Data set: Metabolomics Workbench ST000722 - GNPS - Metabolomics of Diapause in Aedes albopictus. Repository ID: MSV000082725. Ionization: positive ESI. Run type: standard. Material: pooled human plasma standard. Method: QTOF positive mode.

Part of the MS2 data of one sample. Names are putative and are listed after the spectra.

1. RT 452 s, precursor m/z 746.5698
184.0738	32	C5H15NO4P+
605.5504	100	C39H73O4+ (loss of C2H8NO4P)
2. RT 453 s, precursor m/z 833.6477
184.0736	1
650.5836	11
774.5763	18	C44H82NNaO6P+ (loss of C3H9N)
775.6166	1
830.9912	1
833.6510	100	precursor
3. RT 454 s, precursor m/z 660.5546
203.1798	2
269.2260	2	C20H29+
271.2436	2
287.2361	5	C20H31O+
289.2458	2
311.2634	3
313.2711	10	C19H37O3+
335.2562	2
337.2724	18	C21H37O3+
339.2884	40	C21H39O3+
361.2722	6	C23H37O3+
363.2896	5	C23H39O3+
365.3061	1
369.3519	2
387.2900	5	C25H39O3+
625.5173	50	C41H69O4+ (loss of H2O + NH3)
643.5270	44	C41H71O5+ (loss of NH3)
660.5505	100	precursor
4. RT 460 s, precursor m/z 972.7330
264.2683	13	C18H34N+
612.6075	11	C42H78NO+
630.6185	85	C42H80NO2+
648.6275	15
792.6710	5
954.7262	97	C54H100NO12+ (loss of H2O)
972.7347	100	precursor
5. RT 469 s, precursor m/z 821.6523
638.5843	11
762.5764	20	C43H82NNaO6P+ (loss of C3H9N)
763.6078	1
821.6483	100	precursor
6. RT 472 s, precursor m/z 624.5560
325.2754	8
327.2896	12	C20H39O3+
337.2733	10	C21H37O3+
339.2899	9	C21H39O3+
589.5193	100	C38H69O4+ (loss of H2O + NH3)
607.5314	4	C38H71O5+ (loss of NH3)
624.5565	33	precursor
7. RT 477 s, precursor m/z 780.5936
184.0727	2	C5H15NO4P+
203.1788	1	C15H23+
335.3305	1	C23H43O+
361.2742	15	C23H37O3+
369.3484	1
420.3226	11
484.2819	2	C25H43NO6P+
575.5218	1
597.4879	3
639.5694	6	C43H75O3+ (loss of C2H8NO4P)
721.4811	3
780.5827	100	precursor
8. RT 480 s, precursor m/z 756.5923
184.0736	4	C5H15NO4P+
322.3436	1
335.3300	1	C23H43O+
337.2734	23	C21H37O3+
420.3247	13	C22H47NO4P+
460.2806	2	C23H43NO6P+
615.5716	8	C41H75O3+ (loss of C2H8NO4P)
738.5848	1
756.5831	100	precursor
9. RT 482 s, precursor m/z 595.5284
236.2390	13
237.2419	10
265.2696	4
313.2732	14	C19H37O3+
339.2880	12	C21H39O3+
559.5602	8
577.5152	100	C37H69O4+ (loss of H2O)
577.5692	57
595.5259	10	precursor
10. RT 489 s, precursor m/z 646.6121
262.2527	26	C18H32N+
264.2679	14	C18H34N+
280.2641	4	C18H34NO+
610.5897	8	C42H76NO+ (loss of 2 H2O)
628.6044	100	C42H78NO2+ (loss of H2O)
646.6137	30	precursor
11. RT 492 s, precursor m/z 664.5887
219.1737	4
264.2676	5	C18H34N+
337.2757	7
339.2909	9	C21H39O3+
365.3060	8	C23H41O3+
367.3220	9	C23H43O3+
440.2078	3
495.2708	7
496.2708	16
551.3250	4
552.3324	17
608.3939	22
628.6057	5
629.5493	100	C41H73O4+ (loss of H2O + NH3)
646.6091	16
647.5624	12	C41H75O5+ (loss of NH3)
12. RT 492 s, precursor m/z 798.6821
184.0728	26	C9H12O4+•
264.2696	13	C18H34N+
391.2843	7	C24H39O4+
600.6080	10	C41H78NO+ (loss of C6H14O7)
618.6195	34	C41H80NO2+ (loss of C6H12O6)
636.6305	5	C41H82NO3+ (loss of C6H10O5)
780.6661	100	C47H90NO7+ (loss of H2O)
13. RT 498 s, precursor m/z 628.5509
127.1171	1
211.2056	1
309.2784	1
313.2726	2	C19H37O3+
327.2775	1
355.2853	23	C21H39O4+
383.3187	22
411.3473	31	C25H47O4+
439.3777	19	C27H51O4+ (loss of C10H23NO2)
467.4094	21	C29H55O4+ (loss of C8H19NO2)
495.4448	8	C34H57NO+•
499.2384	1
523.4654	5
523.4883	3
551.4922	1
551.5125	2
555.3160	2
593.5473	15
611.3507	1
611.5770	2
628.5477	100	precursor
14. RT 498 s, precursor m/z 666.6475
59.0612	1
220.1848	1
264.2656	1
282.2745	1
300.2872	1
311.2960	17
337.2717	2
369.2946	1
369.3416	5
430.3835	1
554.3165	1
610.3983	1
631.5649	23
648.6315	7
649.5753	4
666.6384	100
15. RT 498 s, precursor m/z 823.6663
640.5963	12
764.5898	25	C43H84NNaO6P+ (loss of C3H9N)
823.6632	100	precursor
16. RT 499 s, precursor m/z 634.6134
250.2524	6	C17H32N+
262.2518	35	C18H32N+
280.2628	5	C18H34NO+
598.5875	9	C41H76NO+ (loss of 2 H2O)
616.6021	100	C41H78NO2+ (loss of H2O)
634.6102	29	precursor
17. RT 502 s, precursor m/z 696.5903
293.2130	6
363.3020	4	C27H39+
367.3359	3
369.3515	84	C27H45+
381.3143	8	C27H41O+
581.5383	15
661.5571	11	C45H73O3+ (loss of H2O + NH3)
696.5925	100	precursor
18. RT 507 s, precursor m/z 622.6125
252.2681	5	C17H34N+
264.2682	48	C18H34N+
282.2788	8	C18H36NO+
574.5891	3
586.5911	14	C40H76NO+ (loss of 2 H2O)
604.6017	100	C40H78NO2+ (loss of H2O)
622.6132	28	precursor
19. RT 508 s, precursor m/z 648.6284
252.2685	5	C17H34N+
264.2687	43	C18H34N+
282.2795	8	C18H36NO+
612.6072	13	C42H78NO+ (loss of 2 H2O)
630.6175	100	C42H80NO2+ (loss of H2O)
648.6284	27	precursor
20. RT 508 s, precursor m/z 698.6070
161.1327	3
277.2167	3
295.2264	9	C18H31O3+
369.3520	100	C27H45+
663.5653	16
698.6075	71	precursor
21. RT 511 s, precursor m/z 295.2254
95.0847	3
97.1047	3
99.0813	3
133.1001	8
135.1156	8	C10H15+ (loss of C8H16O3)
147.1212	4
151.1106	21	C10H15O+ (loss of C8H16O2)
161.1256	18
171.1077	6
217.0333	5
221.1163	7
241.1947	14	C18H25+ (loss of 3 H2O)
249.2195	14	C17H29O+ (loss of CH2O2)
259.2026	6
277.2145	100	C18H29O2+ (loss of H2O)
22. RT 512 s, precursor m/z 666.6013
311.2948	10	C20H39O2+
339.2875	12	C21H39O3+
367.3205	14	C23H43O3+
369.3531	3
631.5654	100	C41H75O4+ (loss of H2O + NH3)
648.6308	4
649.5836	6
23. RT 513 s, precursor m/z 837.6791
654.6154	11
778.6069	23	C44H86NNaO6P+ (loss of C3H9N)
835.0082	1
837.6803	100	precursor
24. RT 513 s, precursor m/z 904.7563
184.0731	3	C9H12O4+•
277.2158	2	C18H29O2+
467.3722	1	C28H51O5+
489.3567	3	C30H49O5+
491.3755	2
507.4041	1	C31H55O5+
531.4034	1	C33H55O5+
575.5016	16	C37H67O4+
577.5135	2
587.4669	3	C37H63O5+
589.4819	8	C37H65O5+
613.4829	18
615.4966	3	C39H67O5+
631.4938	1
745.5960	12	C46H81O7+ (loss of C9H21NO)
755.6202	1
769.6340	2
817.7029	1
851.7109	6	C55H95O6+ (loss of 2 H2O + NH3)
869.7239	26	C55H97O7+ (loss of H2O + NH3)
886.7568	1
904.7526	100	precursor
25. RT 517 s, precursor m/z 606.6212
266.2841	16	C18H36N+
284.2938	3	C18H38NO+
340.3585	6	C22H46NO+
588.6075	21	C40H78NO+ (loss of H2O)
606.6158	100	precursor

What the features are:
1 (746.5698): Composition C41H81NO8P+; not identified further. Likely class: Glycerophospholipids.
2 (833.6477): [M+Na]+ of SM 42:3;O2, C47H91N2O6P.
3 (660.5546): diacylglycerol; DG 38:5; C41H70O5; [M+NH4]+.
4 (972.7330): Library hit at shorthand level: Hex2Cer 18:1;O2/24:1 | C54H101NO13 | [M+H]+. Class: dihexosylceramide.
5 (821.6523): C46H91N2NaO6P+; most likely C46H91N2O6P as [M+Na]+. No structure assigned. Likely class: Sphingolipids.
6 (624.5560): Ion formula probably C38H74NO5+.
7 (780.5936): Composition C45H83NO7P+; not identified further. Likely class: Glycerophospholipids.
8 (756.5923): Composition C43H83NO7P+; not identified further. Likely class: Glycerophospholipids.
9 (595.5284): C37H71O5+; most likely C37H70O5 as [M+H]+. No structure assigned. Likely class: Glycerolipids.
10 (646.6121): Composition C42H80NO3+; not identified further. Likely class: Sphingolipids.
11 (664.5887): C41H78NO5+; most likely C41H74O5 as [M+NH4]+. No structure assigned. Likely class: Glycerolipids.
12 (798.6821): C47H92NO8+; most likely C47H91NO8 as [M+H]+. No structure assigned. Likely class: Sphingolipids.
13 (628.5509): Composition C37H74NO6+; not identified further. Likely class: Glycerolipids.
14 (666.6475): Unknown.
15 (823.6663): C46H93N2NaO6P+; most likely C46H93N2O6P as [M+Na]+. No structure assigned. Likely class: Sphingolipids.
16 (634.6134): C41H80NO3+; most likely C41H79NO3 as [M+H]+. No structure assigned.
17 (696.5903): C45H78NO4+; most likely C45H74O4 as [M+NH4]+. No structure assigned. Likely class: Steroids and steroid derivatives.
18 (622.6125): Level 3: Cer 18:1;O2/22:0 | C40H79NO3 | [M+H]+.
19 (648.6284): Head-group and chain ions give ceramide: Cer 18:1;O2/24:1, C42H81NO3, [M+H]+.
20 (698.6070): C45H80NO4+; most likely C45H76O4 as [M+NH4]+. No structure assigned. Likely class: Steroids and steroid derivatives.
21 (295.2254): C18H30O3, [M+H]+: FA 18:3;O or an isomer (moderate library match). Only the carbons, unsaturation and extra oxygens of the chain are known. Belongs to fatty acid.
22 (666.6013): C41H80NO5+; most likely C41H76O5 as [M+NH4]+. No structure assigned. Likely class: Glycerolipids.
23 (837.6791): [M+Na]+ of SM 42:1;O2, C47H95N2O6P.
24 (904.7563): C55H102NO8+; most likely C55H98O8 as [M+NH4]+. No structure assigned. Likely class: Glycerolipids.
25 (606.6212): Composition C40H80NO2+; not identified further. Likely class: Sphingolipids.
Chance of each structure for C40H79NO2 [M+H]+: N-[(E,2S,3R)-3-hydroxyoctadec-4-en-2-yl]docosanamide, CCCCCCCCCCCCCC=CC(O)C(C)NC(=O)CCCCCCCCCCCCCCCCCCCCC 43%; CCCCCCCCCCCCCC=CC(O)CCNC(=O)CCCCCCCCCCCCCCCCCCCCC (in silico) 3%; CCCCCCCCCCCCCC=CCC(CO)NC(=O)CCCCCCCCCCCCCCCCCCCCC (in silico) 3%; something else 51%
